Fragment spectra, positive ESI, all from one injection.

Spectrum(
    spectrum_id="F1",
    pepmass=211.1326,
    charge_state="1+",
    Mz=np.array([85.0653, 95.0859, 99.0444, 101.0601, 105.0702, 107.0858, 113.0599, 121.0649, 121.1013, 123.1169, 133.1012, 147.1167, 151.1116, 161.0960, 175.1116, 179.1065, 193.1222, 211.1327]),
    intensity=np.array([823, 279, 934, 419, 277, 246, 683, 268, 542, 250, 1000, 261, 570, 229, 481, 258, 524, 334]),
    label=["C5H9O+", "C7H11+", "C5H7O2+", "C5H9O2+", "C8H9+", "C8H11+", "C6H9O2+ loss of C6H10O", "C8H9O+ loss of C4H10O2", "C9H13+ loss of C3H6O3", "C9H15+ loss of C3H4O3", "C10H13+ loss of C2H6O3", "C11H15+ loss of CH2O2 + H2O", "C10H15O+ loss of C2H4O2", "C11H13O+ loss of CH6O2", "C12H15O+ loss of 2 H2O", "C11H15O2+ loss of CH4O", "C12H17O2+ loss of H2O", "precursor"]
)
The ion is C12H19O3+. Observed at 6.7 min.

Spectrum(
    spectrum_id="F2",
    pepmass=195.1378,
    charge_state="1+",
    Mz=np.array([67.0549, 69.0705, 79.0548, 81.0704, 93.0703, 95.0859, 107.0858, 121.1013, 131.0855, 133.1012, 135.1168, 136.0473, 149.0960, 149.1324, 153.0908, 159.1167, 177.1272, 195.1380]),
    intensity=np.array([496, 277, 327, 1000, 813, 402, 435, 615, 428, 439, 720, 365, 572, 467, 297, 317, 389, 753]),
    label=["C5H7+", "C5H9+", "C6H7+", "C6H9+", "C7H9+", "C7H11+", "C8H11+ loss of C4H8O2", "C9H13+ loss of C3H6O2", "C10H11+ loss of C2H8O2", "C10H13+ loss of C2H6O2", "C10H15+ loss of C2H4O2", "", "C10H13O+ loss of C2H6O", "C11H17+ loss of CH2O2", "C9H13O2+ loss of C3H6", "C12H15+ loss of 2 H2O", "C12H17O+ loss of H2O", "precursor"]
)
The ion is C12H19O2+. Observed at 6.7 min.

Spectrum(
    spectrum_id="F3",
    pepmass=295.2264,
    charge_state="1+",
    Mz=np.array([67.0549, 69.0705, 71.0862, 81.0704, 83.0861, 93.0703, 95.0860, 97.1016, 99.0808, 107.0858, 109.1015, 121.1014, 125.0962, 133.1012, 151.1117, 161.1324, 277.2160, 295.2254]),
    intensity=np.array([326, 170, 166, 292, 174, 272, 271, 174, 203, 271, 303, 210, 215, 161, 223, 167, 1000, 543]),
    label=["C5H7+", "C5H9+", "C5H11+", "C6H9+", "C6H11+", "C7H9+", "C7H11+", "C7H13+", "C6H11O+", "C8H11+", "C8H13+", "C9H13+", "C8H13O+", "C10H13+", "C10H15O+", "C12H17+", "C18H29O2+ loss of H2O", "precursor"]
)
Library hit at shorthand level: FA 18:3;O | C18H30O3 | [M+H]+. Only the carbons, unsaturation and extra oxygens of the chain are known. (fatty acid). Observed at 6.7 min.

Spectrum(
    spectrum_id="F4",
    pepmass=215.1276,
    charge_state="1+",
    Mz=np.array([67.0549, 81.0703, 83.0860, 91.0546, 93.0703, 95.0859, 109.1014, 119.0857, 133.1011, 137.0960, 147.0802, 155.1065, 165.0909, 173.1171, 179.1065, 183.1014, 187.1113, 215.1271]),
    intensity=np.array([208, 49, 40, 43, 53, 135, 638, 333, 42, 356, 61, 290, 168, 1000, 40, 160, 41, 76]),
    label=["C5H7+", "C6H9+", "C6H11+", "C7H7+", "C7H9+", "C7H11+", "C8H13+", "C9H11+ loss of C2H8O4", "C10H13+ loss of CH6O4", "C9H13O+ loss of C2H6O3", "C10H11O+ loss of CH8O3", "C9H15O2+ loss of C2H4O2", "C10H13O2+ loss of CH6O2", "C9H17O3+ loss of C2H2O", "C11H15O2+ loss of 2 H2O", "C10H15O3+ loss of CH4O", "", "precursor"]
)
Ion C11H19O4+, likely [M+H]+ of C11H18O4; structure open. Observed at 6.8 min.

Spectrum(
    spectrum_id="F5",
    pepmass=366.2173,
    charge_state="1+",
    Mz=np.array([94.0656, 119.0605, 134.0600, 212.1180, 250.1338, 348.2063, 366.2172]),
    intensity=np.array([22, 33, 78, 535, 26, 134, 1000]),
    label=["C6H8N+", "C7H7N2+", "C8H8NO+", "C13H14N3+", "C16H16N3+", "", "precursor"]
)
Ion C22H28N3O2+, likely [M+H]+ of C22H27N3O2; structure open. Likely class: Benzene and substituted derivatives. Observed at 6.8 min.

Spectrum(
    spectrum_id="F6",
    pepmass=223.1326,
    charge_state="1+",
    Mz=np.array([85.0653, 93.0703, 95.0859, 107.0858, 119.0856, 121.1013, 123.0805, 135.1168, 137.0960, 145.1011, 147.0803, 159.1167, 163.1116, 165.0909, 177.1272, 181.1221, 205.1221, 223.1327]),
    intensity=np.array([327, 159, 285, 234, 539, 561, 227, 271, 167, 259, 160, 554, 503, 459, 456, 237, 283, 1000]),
    label=["C5H9O+", "C7H9+", "C7H11+", "C8H11+", "C9H11+", "C9H13+", "C8H11O+", "C10H15+ loss of C3H4O3", "C9H13O+ loss of C4H6O2", "C11H13+ loss of C2H6O3", "C10H11O+ loss of C3H8O2", "C12H15+ loss of CH2O2 + H2O", "C11H15O+ loss of C2H4O2", "C10H13O2+ loss of C3H6O", "C12H17O+ loss of CH2O2", "C11H17O2+ loss of C2H2O", "C13H17O2+ loss of H2O", "precursor"]
)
Ion C13H19O3+, likely [M+H]+ of C13H18O3; structure open. Observed at 6.9 min.
Ranked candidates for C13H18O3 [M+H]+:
- CC(=O)C=CC12OC1(C)C(=O)CCC2(C)C, p=15%
- Heteroplexisolide E, CC(=O)CCC=C1CC(C=C(C)C)OC1=O, p=12%
- Annuionone B, CC(=O)C=CC1C2(C)COC1(C)CC(=O)C2, p=7%
- CC(=O)C=CCC=CCC1OC(=O)CC1C (in silico), p=3%
- none of these, p=63%

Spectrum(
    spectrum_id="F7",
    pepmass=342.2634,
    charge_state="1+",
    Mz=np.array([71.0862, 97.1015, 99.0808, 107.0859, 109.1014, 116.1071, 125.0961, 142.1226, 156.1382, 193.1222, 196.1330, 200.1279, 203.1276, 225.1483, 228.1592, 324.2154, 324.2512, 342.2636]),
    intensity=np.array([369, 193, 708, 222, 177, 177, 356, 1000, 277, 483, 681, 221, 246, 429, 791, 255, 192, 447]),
    label=["C5H11+", "C7H13+", "C6H11O+", "C8H11+", "C8H13+", "C6H14NO+", "C8H13O+", "C8H16NO+", "C9H18NO+", "", "C11H18NO2+", "C10H18NO3+", "C10H19O4+", "C13H21O3+", "C12H22NO3+", "", "", "precursor"]
)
Tentative composition C19H36NO4+. Observed at 6.9 min.

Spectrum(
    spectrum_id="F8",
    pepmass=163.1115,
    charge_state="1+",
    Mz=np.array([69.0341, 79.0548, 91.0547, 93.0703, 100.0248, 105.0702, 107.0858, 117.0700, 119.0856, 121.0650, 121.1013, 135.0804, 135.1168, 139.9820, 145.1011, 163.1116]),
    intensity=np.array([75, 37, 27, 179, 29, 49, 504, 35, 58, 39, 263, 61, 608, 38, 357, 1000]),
    label=["C4H5O+ loss of C7H10", "C6H7+ loss of C5H8O", "C7H7+ loss of C4H8O", "C7H9+ loss of C4H6O", "", "C8H9+ loss of C3H6O", "C8H11+ loss of C3H4O", "C9H9+ loss of C2H6O", "C9H11+ loss of C2H4O", "C8H9O+ loss of C3H6", "C9H13+ loss of C2H2O", "C9H11O+ loss of C2H4", "C10H15+ loss of CO", "", "C11H13+ loss of H2O", "precursor"]
)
The ion is C11H15O+. Observed at 7.0 min.

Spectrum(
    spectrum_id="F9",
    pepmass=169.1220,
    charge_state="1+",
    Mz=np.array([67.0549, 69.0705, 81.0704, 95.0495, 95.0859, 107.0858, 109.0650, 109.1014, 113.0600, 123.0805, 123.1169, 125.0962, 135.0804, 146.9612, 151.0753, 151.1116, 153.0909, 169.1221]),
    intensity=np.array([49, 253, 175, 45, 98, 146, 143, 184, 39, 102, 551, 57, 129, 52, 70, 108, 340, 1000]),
    label=["C5H7+", "C5H9+", "C6H9+ loss of C4H8O2", "C6H7O+ loss of C4H10O", "C7H11+ loss of C3H6O2", "C8H11+ loss of C2H6O2", "C7H9O+ loss of C3H8O", "C8H13+ loss of C2H4O2", "C6H9O2+ loss of C4H8", "C8H11O+ loss of C2H6O", "C9H15+ loss of CH2O2", "C8H13O+ loss of C2H4O", "C9H11O+ loss of CH6O", "", "", "C10H15O+ loss of H2O", "C9H13O2+ loss of CH4", "precursor"]
)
Ion C10H17O2+, likely [M+H]+ of C10H16O2; structure open. Observed at 7.0 min.
Ranked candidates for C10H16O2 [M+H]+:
- Chrysanthemic acid, CC(C)=CC1C(C(=O)O)C1(C)C, p=7%
- Geranic acid, CC(C)=CCCC(C)=CC(=O)O, p=5%
- none of these, p=88%

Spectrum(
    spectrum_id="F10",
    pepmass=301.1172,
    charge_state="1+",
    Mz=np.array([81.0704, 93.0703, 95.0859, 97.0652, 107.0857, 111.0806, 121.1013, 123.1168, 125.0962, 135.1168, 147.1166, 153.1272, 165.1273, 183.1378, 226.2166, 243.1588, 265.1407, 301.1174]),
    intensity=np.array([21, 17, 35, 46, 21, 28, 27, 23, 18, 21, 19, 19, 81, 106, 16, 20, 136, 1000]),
    label=["C6H9+", "C7H9+", "C7H11+", "C6H9O+", "C8H11+", "C7H11O+", "C9H13+", "C9H15+", "C8H13O+", "C10H15+", "C11H15+", "C10H17O+", "C11H17O+", "C11H19O2+", "", "C13H23O4+ loss of ClNa", "C13H22NaO4+ loss of HCl", "precursor"]
)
Ion C13H23ClNaO4+, likely [M+Na]+ of C13H23ClO4; structure open. Observed at 7.1 min.

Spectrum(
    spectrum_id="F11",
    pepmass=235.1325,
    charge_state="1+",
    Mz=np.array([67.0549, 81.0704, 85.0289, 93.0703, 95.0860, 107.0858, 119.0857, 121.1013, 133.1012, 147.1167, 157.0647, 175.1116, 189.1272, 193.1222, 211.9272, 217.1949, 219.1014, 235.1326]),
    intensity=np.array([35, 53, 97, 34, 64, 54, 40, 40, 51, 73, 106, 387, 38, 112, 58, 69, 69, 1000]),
    label=["C5H7+", "C6H9+", "C4H5O2+", "C7H9+", "C7H11+", "C8H11+", "C9H11+", "C9H13+", "C10H13+", "C11H15+ loss of C3H4O3", "C11H9O+ loss of C3H10O2", "C12H15O+ loss of C2H4O2", "C13H17O+ loss of CH2O2", "C12H17O2+ loss of C2H2O", "", "", "C13H15O3+ loss of CH4", "precursor"]
)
The ion is C14H19O3+. Observed at 7.1 min.

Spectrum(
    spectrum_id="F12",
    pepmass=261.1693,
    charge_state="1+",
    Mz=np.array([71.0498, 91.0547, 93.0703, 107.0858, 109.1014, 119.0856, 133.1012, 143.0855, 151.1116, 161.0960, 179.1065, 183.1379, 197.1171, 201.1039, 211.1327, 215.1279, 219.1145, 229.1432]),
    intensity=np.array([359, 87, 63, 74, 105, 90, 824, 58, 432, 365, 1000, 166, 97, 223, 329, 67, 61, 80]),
    label=["C4H7O+", "C7H7+", "C7H9+", "C8H11+", "C8H13+", "C9H11+", "C10H13+", "C11H11+", "C10H15O+", "C11H13O+", "C11H15O2+ loss of C2H10O3", "C11H19O2+ loss of C2H6O3", "C11H17O3+ loss of C2H8O2", "", "C12H19O3+ loss of CH6O2", "C11H19O4+ loss of C2H6O", "", "C12H21O4+ loss of CH4O"]
)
Ion C13H25O5+, likely [M+H]+ of C13H24O5; structure open. Observed at 7.1 min.

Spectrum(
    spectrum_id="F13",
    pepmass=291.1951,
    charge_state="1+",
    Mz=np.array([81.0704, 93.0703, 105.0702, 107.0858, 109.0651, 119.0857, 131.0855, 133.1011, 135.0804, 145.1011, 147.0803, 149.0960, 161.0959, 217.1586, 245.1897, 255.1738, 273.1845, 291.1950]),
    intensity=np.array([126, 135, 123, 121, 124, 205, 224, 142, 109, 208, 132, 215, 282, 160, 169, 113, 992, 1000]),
    label=["C6H9+", "C7H9+", "C8H9+", "C8H11+", "C7H9O+", "C9H11+", "C10H11+", "C10H13+", "C9H11O+", "C11H13+", "C10H11O+", "", "C11H13O+", "", "C17H25O+ loss of CH2O2", "C18H23O+ loss of 2 H2O", "C18H25O2+ loss of H2O", "precursor"]
)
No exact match. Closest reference: Prostaglandin A1, CCCCCC(O)C=CC1C=CC(=O)C1CCCCCCC(=O)O ([M+H-H2O]+ 319.2268), shifted by -28.0313 (-C2H4). That gives C18H27O3+. The link is tentative. Observed at 7.1 min.

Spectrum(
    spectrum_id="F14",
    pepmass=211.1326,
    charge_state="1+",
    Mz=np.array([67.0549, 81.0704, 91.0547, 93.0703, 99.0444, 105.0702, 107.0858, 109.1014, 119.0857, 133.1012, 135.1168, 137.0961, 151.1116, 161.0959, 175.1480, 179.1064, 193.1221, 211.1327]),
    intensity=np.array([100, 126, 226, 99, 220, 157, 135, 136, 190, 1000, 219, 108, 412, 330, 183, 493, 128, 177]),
    label=["C5H7+", "C6H9+", "C7H7+", "C7H9+", "C5H7O2+", "C8H9+", "C8H11+", "C8H13+", "C9H11+ loss of C3H8O3", "C10H13+ loss of C2H6O3", "C10H15+ loss of C2H4O3", "C9H13O+ loss of C3H6O2", "C10H15O+ loss of C2H4O2", "C11H13O+ loss of CH6O2", "", "C11H15O2+ loss of CH4O", "C12H17O2+ loss of H2O", "precursor"]
)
The ion is C12H19O3+. Observed at 7.1 min.

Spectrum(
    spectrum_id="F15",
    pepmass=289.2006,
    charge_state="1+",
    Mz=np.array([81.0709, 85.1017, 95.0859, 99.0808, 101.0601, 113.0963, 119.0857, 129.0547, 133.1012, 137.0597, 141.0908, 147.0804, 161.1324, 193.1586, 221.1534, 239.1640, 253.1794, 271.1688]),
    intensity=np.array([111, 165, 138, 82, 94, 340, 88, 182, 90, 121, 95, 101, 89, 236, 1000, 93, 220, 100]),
    label=["C6H9+", "C6H13+", "C7H11+", "C6H11O+", "C5H9O2+", "C7H13O+", "C9H11+", "C6H9O3+", "C10H13+", "C8H9O2+", "C8H13O2+", "C10H11O+", "C12H17+", "C13H21O+ loss of C2H8O4", "C14H21O2+ loss of CH8O3", "C14H23O3+ loss of CH6O2", "C15H25O3+ loss of 2 H2O", ""]
)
Ion C15H29O5+, likely [M+H]+ of C15H28O5; structure open. Observed at 7.1 min.

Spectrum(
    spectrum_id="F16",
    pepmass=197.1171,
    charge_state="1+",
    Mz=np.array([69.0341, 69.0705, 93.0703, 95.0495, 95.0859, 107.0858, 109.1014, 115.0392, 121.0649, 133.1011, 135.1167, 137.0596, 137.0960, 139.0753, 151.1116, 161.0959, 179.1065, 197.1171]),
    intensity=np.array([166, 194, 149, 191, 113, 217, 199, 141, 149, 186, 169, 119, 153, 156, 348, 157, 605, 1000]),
    label=["C4H5O+", "C5H9+", "C7H9+", "C6H7O+", "C7H11+", "C8H11+ loss of C3H6O3", "C8H13+ loss of C3H4O3", "C5H7O3+ loss of C6H10", "C8H9O+ loss of C3H8O2", "C10H13+ loss of CH2O2 + H2O", "C10H15+ loss of CH2O3", "C8H9O2+ loss of C3H8O", "C9H13O+ loss of C2H4O2", "C8H11O2+ loss of C3H6O", "C10H15O+ loss of CH2O2", "C11H13O+ loss of 2 H2O", "C11H15O2+ loss of H2O", "precursor"]
)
Ion C11H17O3+, likely [M+H]+ of C11H16O3; structure open. Observed at 7.2 min.

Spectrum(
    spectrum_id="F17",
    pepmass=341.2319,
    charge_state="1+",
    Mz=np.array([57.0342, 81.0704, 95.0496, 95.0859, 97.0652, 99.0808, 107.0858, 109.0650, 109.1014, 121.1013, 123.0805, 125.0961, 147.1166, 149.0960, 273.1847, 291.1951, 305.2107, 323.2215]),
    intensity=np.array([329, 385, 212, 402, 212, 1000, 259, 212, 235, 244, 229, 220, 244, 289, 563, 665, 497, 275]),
    label=["C3H5O+", "C6H9+", "C6H7O+", "C7H11+", "C6H9O+", "C6H11O+", "C8H11+", "C7H9O+", "C8H13+", "C9H13+", "C8H11O+", "C8H13O+", "C11H15+", "C10H13O+", "C18H25O2+ loss of CH8O3", "C18H27O3+ loss of CH6O2", "C19H29O3+ loss of 2 H2O", "C19H31O4+ loss of H2O"]
)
Ion C19H33O5+, likely [M+H]+ of C19H32O5; structure open. Observed at 7.2 min.

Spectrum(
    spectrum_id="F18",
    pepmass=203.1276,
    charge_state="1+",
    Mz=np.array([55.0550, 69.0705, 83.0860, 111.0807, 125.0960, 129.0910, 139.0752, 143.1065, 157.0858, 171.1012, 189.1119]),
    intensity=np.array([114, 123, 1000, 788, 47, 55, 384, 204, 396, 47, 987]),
    label=["C4H7+", "C5H9+", "C6H11+", "C7H11O+ loss of C3H8O3", "C8H13O+ loss of C2H6O3", "C7H13O2+ loss of C3H6O2", "C8H11O2+ loss of C2H8O2", "C8H15O2+ loss of C2H4O2", "C8H13O3+ loss of C2H6O", "C9H15O3+ loss of CH4O", "C9H17O4+ loss of CH2"]
)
Ion C10H19O4+, likely [M+H]+ of C10H18O4; structure open. Likely class: Fatty Acyls. Observed at 7.3 min.
Ranked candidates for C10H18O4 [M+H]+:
- 8-ethoxy-8-oxooctanoic acid, CCOC(=O)CCCCCCC(=O)O, p=18%
- Dimethyl suberate, COC(=O)CCCCCCC(=O)OC, p=13%
- Sebacic acid, O=C(O)CCCCCCCCC(=O)O, p=9%
- COC(=O)CCCCCCCC(=O)O, p=8%
- none of these, p=52%

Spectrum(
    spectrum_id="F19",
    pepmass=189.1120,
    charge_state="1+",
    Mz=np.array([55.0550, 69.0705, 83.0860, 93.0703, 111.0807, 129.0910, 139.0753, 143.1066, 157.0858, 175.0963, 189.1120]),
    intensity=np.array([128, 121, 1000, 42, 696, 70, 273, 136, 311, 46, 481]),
    label=["C4H7+", "C5H9+", "C6H11+", "C7H9+ loss of C2H8O4", "C7H11O+ loss of C2H6O3", "C7H13O2+ loss of C2H4O2", "C8H11O2+ loss of CH6O2", "C8H15O2+ loss of CH2O2", "C8H13O3+ loss of CH4O", "C8H15O4+ loss of CH2", "precursor"]
)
The ion is C9H17O4+. Observed at 7.3 min.

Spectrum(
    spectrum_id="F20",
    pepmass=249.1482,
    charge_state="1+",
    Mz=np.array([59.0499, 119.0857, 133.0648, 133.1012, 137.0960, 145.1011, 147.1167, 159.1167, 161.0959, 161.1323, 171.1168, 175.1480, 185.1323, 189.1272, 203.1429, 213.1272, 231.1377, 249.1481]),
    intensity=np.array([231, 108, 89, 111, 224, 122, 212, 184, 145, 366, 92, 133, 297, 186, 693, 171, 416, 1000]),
    label=["C3H7O+", "C9H11+", "C9H9O+", "C10H13+", "C9H13O+", "C11H13+", "C11H15+", "C12H15+ loss of C3H6O3", "C11H13O+ loss of C4H8O2", "C12H17+ loss of C3H4O3", "C13H15+ loss of C2H6O3", "C13H19+ loss of C2H2O3", "C14H17+ loss of CH2O2 + H2O", "C13H17O+ loss of C2H4O2", "C14H19O+ loss of CH2O2", "C15H17O+ loss of 2 H2O", "C15H19O2+ loss of H2O", "precursor"]
)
The ion is C15H21O3+. Likely class: Prenol lipids. Observed at 7.3 min.

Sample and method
Source given for the study: environmental samples
Instrument: QExactive+
Treatment: algal extract only
Material: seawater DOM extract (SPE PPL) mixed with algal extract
Study: DOM LCMS Interlab Ring Trial - Lab 9
Accession: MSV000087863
